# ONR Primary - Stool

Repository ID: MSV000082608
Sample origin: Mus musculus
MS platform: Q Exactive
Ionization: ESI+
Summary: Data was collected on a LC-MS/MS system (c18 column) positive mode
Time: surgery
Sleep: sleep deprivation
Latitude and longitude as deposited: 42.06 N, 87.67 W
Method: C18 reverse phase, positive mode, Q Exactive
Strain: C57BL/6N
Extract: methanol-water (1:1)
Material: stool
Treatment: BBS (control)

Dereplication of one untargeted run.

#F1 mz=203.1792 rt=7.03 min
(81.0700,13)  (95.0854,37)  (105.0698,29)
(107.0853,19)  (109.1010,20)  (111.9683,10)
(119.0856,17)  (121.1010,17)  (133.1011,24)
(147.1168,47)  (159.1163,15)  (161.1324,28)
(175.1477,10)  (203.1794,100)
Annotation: Composition C15H23+; not identified further. Estimated probability 1.00.
Peak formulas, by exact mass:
- 81.0700: C6H9+ loss of C9H14
- 95.0854: C7H11+ loss of C8H12
- 105.0698: C8H9+ loss of C7H14
- 107.0853: C8H11+ loss of C7H12
- 109.1010: C8H13+ loss of C7H10
- 119.0856: C9H11+ loss of C6H12
- 121.1010: C9H13+ loss of C6H10
- 133.1011: C10H13+ loss of C5H10
- 147.1168: C11H15+ loss of C4H8
- 159.1163: C12H15+ loss of C3H8
- 161.1324: C12H17+ loss of C3H6
- 175.1477: C13H19+ loss of C2H4
- 203.1794: C15H23+ precursor

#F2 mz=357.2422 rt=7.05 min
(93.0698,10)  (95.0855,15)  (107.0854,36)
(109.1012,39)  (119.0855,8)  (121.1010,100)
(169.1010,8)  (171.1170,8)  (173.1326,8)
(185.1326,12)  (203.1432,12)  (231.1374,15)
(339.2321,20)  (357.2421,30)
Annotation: Composition C23H33O3+; not identified further. Estimated probability 0.99.
Peak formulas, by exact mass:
- 93.0698: C7H9+
- 95.0855: C7H11+
- 107.0854: C8H11+
- 109.1012: C8H13+
- 119.0855: C9H11+
- 121.1010: C9H13+
- 169.1010: C13H13+ loss of C10H20O3
- 171.1170: C13H15+ loss of C10H18O3
- 173.1326: C13H17+ loss of C10H16O3
- 185.1326: C14H17+ loss of C9H16O3
- 203.1432: C14H19O+ loss of C9H14O2
- 231.1374: C15H19O2+ loss of C8H14O
- 339.2321: C23H31O2+ loss of H2O
- 357.2421: C23H33O3+ precursor

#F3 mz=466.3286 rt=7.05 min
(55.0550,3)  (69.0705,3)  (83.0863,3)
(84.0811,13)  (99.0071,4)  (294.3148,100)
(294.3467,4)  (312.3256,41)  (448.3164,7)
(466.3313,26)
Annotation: Ion C23H49NO6P+, likely [M+H]+ of C23H48NO6P; structure open. Estimated probability 0.94.
Peak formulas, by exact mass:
- 84.0811: C5H10N+
- 294.3148: C20H40N+ loss of C3H9O6P
- 312.3256: C20H42NO+ loss of C3H7O5P
- 448.3164: C23H47NO5P+ loss of H2O
- 466.3313: C23H49NO6P+ precursor
Structure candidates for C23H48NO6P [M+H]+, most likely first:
- CCCCCCCCC=CCCCCCCCCNCCOP(=O)(O)OCC(O)CO (in silico), p=9%
- other, p=91%

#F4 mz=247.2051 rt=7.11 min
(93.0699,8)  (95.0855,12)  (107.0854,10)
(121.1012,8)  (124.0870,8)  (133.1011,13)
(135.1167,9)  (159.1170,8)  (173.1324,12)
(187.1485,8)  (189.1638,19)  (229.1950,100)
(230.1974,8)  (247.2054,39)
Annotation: Composition C17H27O+; not identified further. Estimated probability 1.00.
Peak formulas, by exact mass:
- 93.0699: C7H9+ loss of C10H18O
- 95.0855: C7H11+ loss of C10H16O
- 107.0854: C8H11+ loss of C9H16O
- 121.1012: C9H13+ loss of C8H14O
- 133.1011: C10H13+ loss of C7H14O
- 135.1167: C10H15+ loss of C7H12O
- 159.1170: C12H15+ loss of C5H12O
- 173.1324: C13H17+ loss of C4H10O
- 187.1485: C14H19+ loss of C3H8O
- 189.1638: C14H21+ loss of C3H6O
- 229.1950: C17H25+ loss of H2O
- 247.2054: C17H27O+ precursor
Structure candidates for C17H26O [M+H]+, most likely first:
- CC(=O)CC1(C)C2CC3(CC=C2C)C(C)CCC13, p=13%
- CCC=CCC=CCC=CCC=CCCC(C)=O (in silico), p=3%
- other, p=84%

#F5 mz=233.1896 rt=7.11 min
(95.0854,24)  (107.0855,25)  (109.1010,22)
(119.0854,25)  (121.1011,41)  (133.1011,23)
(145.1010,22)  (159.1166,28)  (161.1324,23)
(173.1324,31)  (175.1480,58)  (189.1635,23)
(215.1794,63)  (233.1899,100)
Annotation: Composition C16H25O+; not identified further. Estimated probability 1.00.
Peak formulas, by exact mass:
- 95.0854: C7H11+ loss of C9H14O
- 107.0855: C8H11+ loss of C8H14O
- 109.1010: C8H13+ loss of C8H12O
- 119.0854: C9H11+ loss of C7H14O
- 121.1011: C9H13+ loss of C7H12O
- 133.1011: C10H13+ loss of C6H12O
- 145.1010: C11H13+ loss of C5H12O
- 159.1166: C12H15+ loss of C4H10O
- 161.1324: C12H17+ loss of C4H8O
- 173.1324: C13H17+ loss of C3H8O
- 175.1480: C13H19+ loss of C3H6O
- 189.1635: C14H21+ loss of C2H4O
- 215.1794: C16H23+ loss of H2O
- 233.1899: C16H25O+ precursor

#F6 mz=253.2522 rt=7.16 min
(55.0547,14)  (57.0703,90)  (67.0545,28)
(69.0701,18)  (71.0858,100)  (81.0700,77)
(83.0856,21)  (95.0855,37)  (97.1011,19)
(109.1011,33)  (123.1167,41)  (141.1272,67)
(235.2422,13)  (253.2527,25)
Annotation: Composition C17H33O+; not identified further. Class: Fatty Acyls. Estimated probability 1.00.
Peak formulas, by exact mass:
- 55.0547: C4H7+ loss of C13H26O
- 57.0703: C4H9+ loss of C13H24O
- 67.0545: C5H7+ loss of C12H26O
- 69.0701: C5H9+ loss of C12H24O
- 71.0858: C5H11+ loss of C12H22O
- 81.0700: C6H9+ loss of C11H24O
- 83.0856: C6H11+ loss of C11H22O
- 95.0855: C7H11+ loss of C10H22O
- 97.1011: C7H13+ loss of C10H20O
- 109.1011: C8H13+ loss of C9H20O
- 123.1167: C9H15+ loss of C8H18O
- 141.1272: C9H17O+ loss of C8H16
- 235.2422: C17H31+ loss of H2O
- 253.2527: C17H33O+ precursor

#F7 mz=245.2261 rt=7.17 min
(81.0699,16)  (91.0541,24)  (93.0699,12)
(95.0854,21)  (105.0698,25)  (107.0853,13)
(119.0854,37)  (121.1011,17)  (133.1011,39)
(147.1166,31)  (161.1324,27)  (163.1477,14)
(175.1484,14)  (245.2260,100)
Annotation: Composition C18H29+; not identified further. Estimated probability 1.00.
Peak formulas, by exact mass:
- 81.0699: C6H9+ loss of C12H20
- 91.0541: C7H7+ loss of C11H22
- 93.0699: C7H9+ loss of C11H20
- 95.0854: C7H11+ loss of C11H18
- 105.0698: C8H9+ loss of C10H20
- 107.0853: C8H11+ loss of C10H18
- 119.0854: C9H11+ loss of C9H18
- 121.1011: C9H13+ loss of C9H16
- 133.1011: C10H13+ loss of C8H16
- 147.1166: C11H15+ loss of C7H14
- 161.1324: C12H17+ loss of C6H12
- 163.1477: C12H19+ loss of C6H10
- 175.1484: C13H19+ loss of C5H10
- 245.2260: C18H29+ precursor

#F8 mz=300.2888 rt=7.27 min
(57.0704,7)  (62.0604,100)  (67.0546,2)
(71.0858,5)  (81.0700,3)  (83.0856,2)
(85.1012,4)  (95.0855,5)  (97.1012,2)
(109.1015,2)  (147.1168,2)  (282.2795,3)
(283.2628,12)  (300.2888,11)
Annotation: C18H37NO2, seen as [M+H]+. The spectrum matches Palmitoylethanolamide, CCCCCCCCCCCCCCCC(=O)NCCO (MSI level 2). Chain, branch and double-bond positions are not determined. Class: Carboximidic acids and derivatives.
Peak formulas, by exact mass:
- 57.0704: C4H9+
- 62.0604: C2H8NO+
- 67.0546: C5H7+
- 71.0858: C5H11+
- 81.0700: C6H9+
- 83.0856: C6H11+
- 85.1012: C6H13+
- 95.0855: C7H11+
- 97.1012: C7H13+
- 109.1015: C8H13+ loss of C10H25NO2
- 282.2795: C18H36NO+ loss of H2O
- 283.2628: C18H35O2+ loss of NH3
- 300.2888: C18H38NO2+ precursor

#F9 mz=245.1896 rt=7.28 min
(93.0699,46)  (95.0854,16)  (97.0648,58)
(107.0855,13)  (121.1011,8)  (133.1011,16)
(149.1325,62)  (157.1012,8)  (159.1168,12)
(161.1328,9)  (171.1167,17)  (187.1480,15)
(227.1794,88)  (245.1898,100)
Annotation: Composition C17H25O+; not identified further. Estimated probability 1.00.
Peak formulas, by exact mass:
- 93.0699: C7H9+ loss of C10H16O
- 95.0854: C7H11+ loss of C10H14O
- 97.0648: C6H9O+ loss of C11H16
- 107.0855: C8H11+ loss of C9H14O
- 121.1011: C9H13+ loss of C8H12O
- 133.1011: C10H13+ loss of C7H12O
- 149.1325: C11H17+ loss of C6H8O
- 157.1012: C12H13+ loss of C5H12O
- 159.1168: C12H15+ loss of C5H10O
- 161.1328: C12H17+ loss of C5H8O
- 171.1167: C13H15+ loss of C4H10O
- 187.1480: C14H19+ loss of C3H6O
- 227.1794: C17H23+ loss of H2O
- 245.1898: C17H25O+ precursor

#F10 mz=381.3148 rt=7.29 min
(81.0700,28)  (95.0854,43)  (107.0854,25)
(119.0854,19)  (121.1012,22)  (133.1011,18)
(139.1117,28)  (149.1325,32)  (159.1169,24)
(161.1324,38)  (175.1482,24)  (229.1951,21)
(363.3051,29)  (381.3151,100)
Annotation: Composition C27H41O+; not identified further. Class: Steroids and steroid derivatives. Estimated probability 0.96.
Peak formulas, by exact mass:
- 81.0700: C6H9+
- 95.0854: C7H11+
- 107.0854: C8H11+
- 119.0854: C9H11+
- 121.1012: C9H13+
- 133.1011: C10H13+
- 139.1117: C9H15O+
- 149.1325: C11H17+
- 159.1169: C12H15+
- 161.1324: C12H17+
- 175.1482: C13H19+
- 229.1951: C17H25+ loss of C10H16O
- 363.3051: C27H39+ loss of H2O
- 381.3151: C27H41O+ precursor

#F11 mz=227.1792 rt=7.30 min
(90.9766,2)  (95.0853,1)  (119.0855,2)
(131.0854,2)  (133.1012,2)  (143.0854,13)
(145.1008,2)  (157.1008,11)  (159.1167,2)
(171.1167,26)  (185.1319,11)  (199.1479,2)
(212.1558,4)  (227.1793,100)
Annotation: Composition C17H23+; not identified further. Estimated probability 1.00.
Peak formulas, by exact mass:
- 95.0853: C7H11+ loss of C10H12
- 119.0855: C9H11+ loss of C8H12
- 131.0854: C10H11+ loss of C7H12
- 133.1012: C10H13+ loss of C7H10
- 143.0854: C11H11+ loss of C6H12
- 145.1008: C11H13+ loss of C6H10
- 157.1008: C12H13+ loss of C5H10
- 159.1167: C12H15+ loss of C5H8
- 171.1167: C13H15+ loss of C4H8
- 185.1319: C14H17+ loss of C3H6
- 199.1479: C15H19+ loss of C2H4
- 212.1558: C16H20+•
- 227.1793: C17H23+ precursor

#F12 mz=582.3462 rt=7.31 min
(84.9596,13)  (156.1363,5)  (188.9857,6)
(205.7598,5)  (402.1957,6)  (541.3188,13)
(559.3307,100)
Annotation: No annotation.

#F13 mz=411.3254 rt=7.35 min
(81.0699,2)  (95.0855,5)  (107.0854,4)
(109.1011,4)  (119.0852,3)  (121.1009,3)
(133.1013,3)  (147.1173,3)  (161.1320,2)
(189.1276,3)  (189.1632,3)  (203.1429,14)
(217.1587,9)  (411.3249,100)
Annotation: Composition C28H43O2+; not identified further. Estimated probability 0.99.
Peak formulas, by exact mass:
- 81.0699: C6H9+
- 95.0855: C7H11+
- 107.0854: C8H11+
- 109.1011: C8H13+
- 119.0852: C9H11+
- 121.1009: C9H13+
- 133.1013: C10H13+
- 147.1173: C11H15+
- 161.1320: C12H17+
- 189.1276: C13H17O+
- 189.1632: C14H21+
- 203.1429: C14H19O+
- 217.1587: C15H21O+ loss of C13H22O
- 411.3249: C28H43O2+ precursor

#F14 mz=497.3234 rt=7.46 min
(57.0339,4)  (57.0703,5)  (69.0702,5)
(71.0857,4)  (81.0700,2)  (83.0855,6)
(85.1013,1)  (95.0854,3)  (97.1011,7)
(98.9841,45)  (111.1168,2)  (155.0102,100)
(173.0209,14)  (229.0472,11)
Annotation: Lipid LPG O-18:1 (C24H49O8P, [M+H]+); chains and positions are not fixed. Estimated probability 0.95.
Peak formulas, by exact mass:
- 57.0703: C4H9+
- 69.0702: C5H9+
- 71.0857: C5H11+
- 83.0855: C6H11+
- 97.1011: C7H13+
- 98.9841: H4O4P+
- 155.0102: C3H8O5P+
- 173.0209: C3H10O6P+
- 229.0472: C6H14O7P+

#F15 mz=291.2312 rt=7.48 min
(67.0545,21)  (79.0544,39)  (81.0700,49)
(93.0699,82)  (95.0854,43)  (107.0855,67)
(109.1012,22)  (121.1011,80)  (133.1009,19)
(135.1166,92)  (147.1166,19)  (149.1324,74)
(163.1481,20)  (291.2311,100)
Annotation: Composition C19H31O2+; not identified further. Class: Fatty Acyls. Estimated probability 1.00.
Peak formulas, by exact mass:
- 67.0545: C5H7+
- 79.0544: C6H7+
- 81.0700: C6H9+
- 93.0699: C7H9+ loss of C12H22O2
- 95.0854: C7H11+ loss of C12H20O2
- 107.0855: C8H11+ loss of C11H20O2
- 109.1012: C8H13+ loss of C11H18O2
- 121.1011: C9H13+ loss of C10H18O2
- 133.1009: C10H13+ loss of C9H18O2
- 135.1166: C10H15+ loss of C9H16O2
- 147.1166: C11H15+ loss of C8H16O2
- 149.1324: C11H17+ loss of C8H14O2
- 163.1481: C12H19+ loss of C7H12O2
- 291.2311: C19H31O2+ precursor

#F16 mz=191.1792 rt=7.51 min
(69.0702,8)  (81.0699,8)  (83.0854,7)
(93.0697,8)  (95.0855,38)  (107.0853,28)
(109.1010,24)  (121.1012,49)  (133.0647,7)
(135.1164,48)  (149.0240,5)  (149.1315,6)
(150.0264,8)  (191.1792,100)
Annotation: Composition C14H23+; not identified further. Estimated probability 1.00.
Peak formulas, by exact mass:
- 69.0702: C5H9+ loss of C9H14
- 81.0699: C6H9+ loss of C8H14
- 83.0854: C6H11+ loss of C8H12
- 93.0697: C7H9+ loss of C7H14
- 95.0855: C7H11+ loss of C7H12
- 107.0853: C8H11+ loss of C6H12
- 109.1010: C8H13+ loss of C6H10
- 121.1012: C9H13+ loss of C5H10
- 135.1164: C10H15+ loss of C4H8
- 149.1315: C11H17+ loss of C3H6
- 191.1792: C14H23+ precursor

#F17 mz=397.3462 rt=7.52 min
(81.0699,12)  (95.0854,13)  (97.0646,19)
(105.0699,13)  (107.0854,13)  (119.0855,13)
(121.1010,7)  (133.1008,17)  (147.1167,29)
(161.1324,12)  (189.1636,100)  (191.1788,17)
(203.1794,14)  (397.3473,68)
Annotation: Composition C28H45O+; not identified further. Estimated probability 0.97.
Peak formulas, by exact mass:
- 81.0699: C6H9+
- 95.0854: C7H11+
- 97.0646: C6H9O+
- 105.0699: C8H9+
- 107.0854: C8H11+
- 119.0855: C9H11+
- 121.1010: C9H13+
- 133.1008: C10H13+
- 147.1167: C11H15+
- 161.1324: C12H17+
- 189.1636: C14H21+
- 191.1788: C14H23+
- 203.1794: C15H23+ loss of C13H22O
- 397.3473: C28H45O+ precursor

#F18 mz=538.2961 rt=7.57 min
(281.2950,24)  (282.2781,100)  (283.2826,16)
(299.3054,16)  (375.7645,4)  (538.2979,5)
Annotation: Unknown.

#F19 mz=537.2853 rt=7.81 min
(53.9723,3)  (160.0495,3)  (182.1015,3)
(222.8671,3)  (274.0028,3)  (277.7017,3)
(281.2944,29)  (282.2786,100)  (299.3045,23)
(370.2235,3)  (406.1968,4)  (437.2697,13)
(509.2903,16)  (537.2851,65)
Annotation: Unassigned.

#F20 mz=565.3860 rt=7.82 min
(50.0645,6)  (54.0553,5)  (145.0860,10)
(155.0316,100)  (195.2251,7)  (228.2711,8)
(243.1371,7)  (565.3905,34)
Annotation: No confident match or formula.

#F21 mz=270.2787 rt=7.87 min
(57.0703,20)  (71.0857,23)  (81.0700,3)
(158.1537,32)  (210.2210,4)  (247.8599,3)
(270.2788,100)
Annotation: Ion C17H36NO+, likely [M+H]+ of C17H35NO; structure open. Estimated probability 0.97.
Peak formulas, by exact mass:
- 57.0703: C4H9+
- 71.0857: C5H11+ loss of C12H25NO
- 81.0700: C6H9+ loss of C11H27NO
- 158.1537: C9H20NO+ loss of C8H16
- 210.2210: C14H28N+ loss of C3H8O
- 270.2788: C17H36NO+ precursor
Structure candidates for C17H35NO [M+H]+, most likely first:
- N,N-bis(2-ethylhexyl)formamide, CCCCC(CC)CN(C=O)CC(CC)CCCC, p=28%
- N,N-dioctylformamide, CCCCCCCCN(C=O)CCCCCCCC, p=6%
- N-octylnonanamide, CCCCCCCCNC(=O)CCCCCCCC, p=4%
- other, p=62%

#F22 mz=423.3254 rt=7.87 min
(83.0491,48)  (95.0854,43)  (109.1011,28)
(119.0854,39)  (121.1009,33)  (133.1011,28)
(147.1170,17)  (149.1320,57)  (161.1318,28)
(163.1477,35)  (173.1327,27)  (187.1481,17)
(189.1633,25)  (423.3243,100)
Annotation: Ion formula probably C29H43O2+. Estimated probability 0.80.
Peak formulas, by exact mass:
- 83.0491: C5H7O+
- 95.0854: C7H11+
- 109.1011: C8H13+
- 119.0854: C9H11+
- 121.1009: C9H13+
- 133.1011: C10H13+
- 147.1170: C11H15+
- 149.1320: C11H17+
- 161.1318: C12H17+
- 163.1477: C12H19+
- 173.1327: C13H17+
- 187.1481: C14H19+
- 189.1633: C14H21+
- 423.3243: C29H43O2+ precursor

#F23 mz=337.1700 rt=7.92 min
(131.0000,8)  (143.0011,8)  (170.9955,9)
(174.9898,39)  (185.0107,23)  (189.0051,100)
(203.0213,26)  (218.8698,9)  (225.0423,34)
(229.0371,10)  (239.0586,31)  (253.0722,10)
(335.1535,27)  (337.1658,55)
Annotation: No annotation.

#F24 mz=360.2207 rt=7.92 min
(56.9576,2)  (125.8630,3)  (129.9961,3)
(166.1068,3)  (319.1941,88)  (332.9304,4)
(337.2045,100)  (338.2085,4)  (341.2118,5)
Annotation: Not annotated.

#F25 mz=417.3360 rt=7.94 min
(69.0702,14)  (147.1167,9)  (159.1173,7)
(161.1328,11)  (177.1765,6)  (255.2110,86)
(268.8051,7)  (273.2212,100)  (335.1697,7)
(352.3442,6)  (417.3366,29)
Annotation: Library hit: Tigogenin; C27H44O3; [M+H]+; CC1CCC2(OC1)OC1CC3C4CCC5CC(O)CCC5(C)C4CCC3(C)C1C2C. Compound class: Lipids and lipid-like molecules > Prenol lipids.
Peak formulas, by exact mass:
- 69.0702: C5H9+
- 147.1167: C11H15+
- 159.1173: C12H15+
- 161.1328: C12H17+
- 255.2110: C19H27+ loss of C8H18O3
- 273.2212: C19H29O+ loss of C8H16O2
- 417.3366: C27H45O3+ precursor

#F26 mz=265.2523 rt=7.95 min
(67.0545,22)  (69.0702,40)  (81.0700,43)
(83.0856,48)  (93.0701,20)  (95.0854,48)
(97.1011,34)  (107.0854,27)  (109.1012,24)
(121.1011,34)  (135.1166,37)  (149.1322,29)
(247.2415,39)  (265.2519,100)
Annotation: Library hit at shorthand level: FA 18:1 | C18H34O2 | [M+H-H2O]+. Double-bond position and branching are not determined. Class: fatty acid.
Peak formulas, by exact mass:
- 67.0545: C5H7+ loss of C13H26O
- 69.0702: C5H9+ loss of C13H24O
- 81.0700: C6H9+ loss of C12H24O
- 83.0856: C6H11+ loss of C12H22O
- 93.0701: C7H9+ loss of C11H24O
- 95.0854: C7H11+ loss of C11H22O
- 97.1011: C7H13+ loss of C11H20O
- 107.0854: C8H11+ loss of C10H22O
- 109.1012: C8H13+ loss of C10H20O
- 121.1011: C9H13+ loss of C9H20O
- 135.1166: C10H15+ loss of C8H18O
- 149.1322: C11H17+ loss of C7H16O
- 247.2415: C18H31+ loss of H2O
- 265.2519: C18H33O+ precursor

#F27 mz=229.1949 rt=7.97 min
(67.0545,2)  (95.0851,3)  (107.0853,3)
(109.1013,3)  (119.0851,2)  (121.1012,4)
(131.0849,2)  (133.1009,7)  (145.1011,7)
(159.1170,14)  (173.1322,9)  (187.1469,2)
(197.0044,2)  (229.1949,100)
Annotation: Composition C17H25+; not identified further. Estimated probability 0.99.
Peak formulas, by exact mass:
- 67.0545: C5H7+ loss of C12H18
- 95.0851: C7H11+ loss of C10H14
- 107.0853: C8H11+ loss of C9H14
- 109.1013: C8H13+ loss of C9H12
- 119.0851: C9H11+ loss of C8H14
- 121.1012: C9H13+ loss of C8H12
- 131.0849: C10H11+ loss of C7H14
- 133.1009: C10H13+ loss of C7H12
- 145.1011: C11H13+ loss of C6H12
- 159.1170: C12H15+ loss of C5H10
- 173.1322: C13H17+ loss of C4H8
- 229.1949: C17H25+ precursor

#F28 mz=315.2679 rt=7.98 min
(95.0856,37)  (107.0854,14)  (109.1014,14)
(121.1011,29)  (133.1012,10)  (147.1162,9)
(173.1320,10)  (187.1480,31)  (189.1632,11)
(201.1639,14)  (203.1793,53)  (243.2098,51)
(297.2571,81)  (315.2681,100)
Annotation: Composition C22H35O+; not identified further. Class: Steroids and steroid derivatives. Estimated probability 1.00.
Peak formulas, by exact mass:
- 95.0856: C7H11+
- 107.0854: C8H11+
- 109.1014: C8H13+
- 121.1011: C9H13+ loss of C13H22O
- 133.1012: C10H13+ loss of C12H22O
- 147.1162: C11H15+ loss of C11H20O
- 173.1320: C13H17+ loss of C9H18O
- 187.1480: C14H19+ loss of C8H16O
- 189.1632: C14H21+ loss of C8H14O
- 201.1639: C15H21+ loss of C7H14O
- 203.1793: C15H23+ loss of C7H12O
- 243.2098: C18H27+ loss of C4H8O
- 297.2571: C22H33+ loss of H2O
- 315.2681: C22H35O+ precursor

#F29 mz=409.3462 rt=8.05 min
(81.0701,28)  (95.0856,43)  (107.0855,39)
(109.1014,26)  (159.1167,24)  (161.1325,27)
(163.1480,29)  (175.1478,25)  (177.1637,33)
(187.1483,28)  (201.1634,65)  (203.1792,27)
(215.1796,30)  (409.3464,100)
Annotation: Composition C29H45O+; not identified further. Estimated probability 1.00.
Peak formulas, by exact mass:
- 81.0701: C6H9+
- 95.0856: C7H11+
- 107.0855: C8H11+
- 109.1014: C8H13+
- 159.1167: C12H15+
- 161.1325: C12H17+
- 163.1480: C12H19+
- 175.1478: C13H19+
- 177.1637: C13H21+
- 187.1483: C14H19+
- 201.1634: C15H21+
- 203.1792: C15H23+
- 215.1796: C16H23+ loss of C13H22O
- 409.3464: C29H45O+ precursor

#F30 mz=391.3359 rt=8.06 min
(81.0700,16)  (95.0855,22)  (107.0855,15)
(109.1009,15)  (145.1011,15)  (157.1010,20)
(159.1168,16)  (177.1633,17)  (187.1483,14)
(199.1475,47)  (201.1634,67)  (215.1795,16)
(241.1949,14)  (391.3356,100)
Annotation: Composition C29H43+; not identified further. Another ion of the same compound would help confirm this. Estimated probability 0.92.
Peak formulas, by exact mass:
- 81.0700: C6H9+
- 95.0855: C7H11+
- 107.0855: C8H11+
- 109.1009: C8H13+
- 145.1011: C11H13+
- 157.1010: C12H13+
- 159.1168: C12H15+
- 177.1633: C13H21+
- 187.1483: C14H19+
- 199.1475: C15H19+ loss of C14H24
- 201.1634: C15H21+ loss of C14H22
- 215.1795: C16H23+ loss of C13H20
- 241.1949: C18H25+ loss of C11H18
- 391.3356: C29H43+ precursor

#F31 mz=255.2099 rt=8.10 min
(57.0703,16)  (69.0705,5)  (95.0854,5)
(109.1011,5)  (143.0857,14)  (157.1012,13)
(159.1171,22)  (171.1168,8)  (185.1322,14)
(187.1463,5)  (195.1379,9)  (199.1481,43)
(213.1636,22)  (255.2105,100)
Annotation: Composition C19H27+; not identified further. Estimated probability 1.00.
Peak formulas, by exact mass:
- 57.0703: C4H9+ loss of C15H18
- 69.0705: C5H9+ loss of C14H18
- 95.0854: C7H11+ loss of C12H16
- 109.1011: C8H13+ loss of C11H14
- 143.0857: C11H11+ loss of C8H16
- 157.1012: C12H13+ loss of C7H14
- 159.1171: C12H15+ loss of C7H12
- 171.1168: C13H15+ loss of C6H12
- 185.1322: C14H17+ loss of C5H10
- 199.1481: C15H19+ loss of C4H8
- 213.1636: C16H21+ loss of C3H6
- 255.2105: C19H27+ precursor

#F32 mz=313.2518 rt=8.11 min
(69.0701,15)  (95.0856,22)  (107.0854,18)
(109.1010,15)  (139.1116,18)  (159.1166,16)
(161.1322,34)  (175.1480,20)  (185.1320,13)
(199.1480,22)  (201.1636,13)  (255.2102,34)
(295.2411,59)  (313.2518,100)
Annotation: Composition C22H33O+; not identified further. Estimated probability 0.98.
Peak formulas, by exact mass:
- 69.0701: C5H9+
- 95.0856: C7H11+
- 107.0854: C8H11+
- 109.1010: C8H13+
- 139.1116: C9H15O+ loss of C13H18
- 159.1166: C12H15+ loss of C10H18O
- 161.1322: C12H17+ loss of C10H16O
- 175.1480: C13H19+ loss of C9H14O
- 185.1320: C14H17+ loss of C8H16O
- 199.1480: C15H19+ loss of C7H14O
- 201.1636: C15H21+ loss of C7H12O
- 255.2102: C19H27+ loss of C3H6O
- 295.2411: C22H31+ loss of H2O
- 313.2518: C22H33O+ precursor
Structure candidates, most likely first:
- CC(C=O)C1CCC2C3=CC=C4CCCCC4(C)C3CCC21C as [M+H]+, p=11%
- CC(C=O)C1CCC2C3CC=C4CC(O)CCC4(C)C3CCC12C as [M+H-H2O]+, p=8%
- CC(=O)C1CCC2C3=CC=C4CC(C)CCC4(C)C3CCC12C as [M+H]+, p=4%
- CC(=O)C1C(C)CC2C3CCC4CC=CCC4(C)C3=CCC21C as [M+H]+, p=4%
- other, p=73%

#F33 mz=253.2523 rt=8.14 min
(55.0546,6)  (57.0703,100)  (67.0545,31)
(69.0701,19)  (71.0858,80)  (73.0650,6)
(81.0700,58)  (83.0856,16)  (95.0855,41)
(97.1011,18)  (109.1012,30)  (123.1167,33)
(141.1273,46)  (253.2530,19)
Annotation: Composition C17H33O+; not identified further. Class: Fatty Acyls. Estimated probability 1.00.
Peak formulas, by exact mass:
- 55.0546: C4H7+ loss of C13H26O
- 57.0703: C4H9+ loss of C13H24O
- 67.0545: C5H7+ loss of C12H26O
- 69.0701: C5H9+ loss of C12H24O
- 71.0858: C5H11+ loss of C12H22O
- 73.0650: C4H9O+ loss of C13H24
- 81.0700: C6H9+ loss of C11H24O
- 83.0856: C6H11+ loss of C11H22O
- 95.0855: C7H11+ loss of C10H22O
- 97.1011: C7H13+ loss of C10H20O
- 109.1012: C8H13+ loss of C9H20O
- 123.1167: C9H15+ loss of C8H18O
- 141.1273: C9H17O+ loss of C8H16
- 253.2530: C17H33O+ precursor
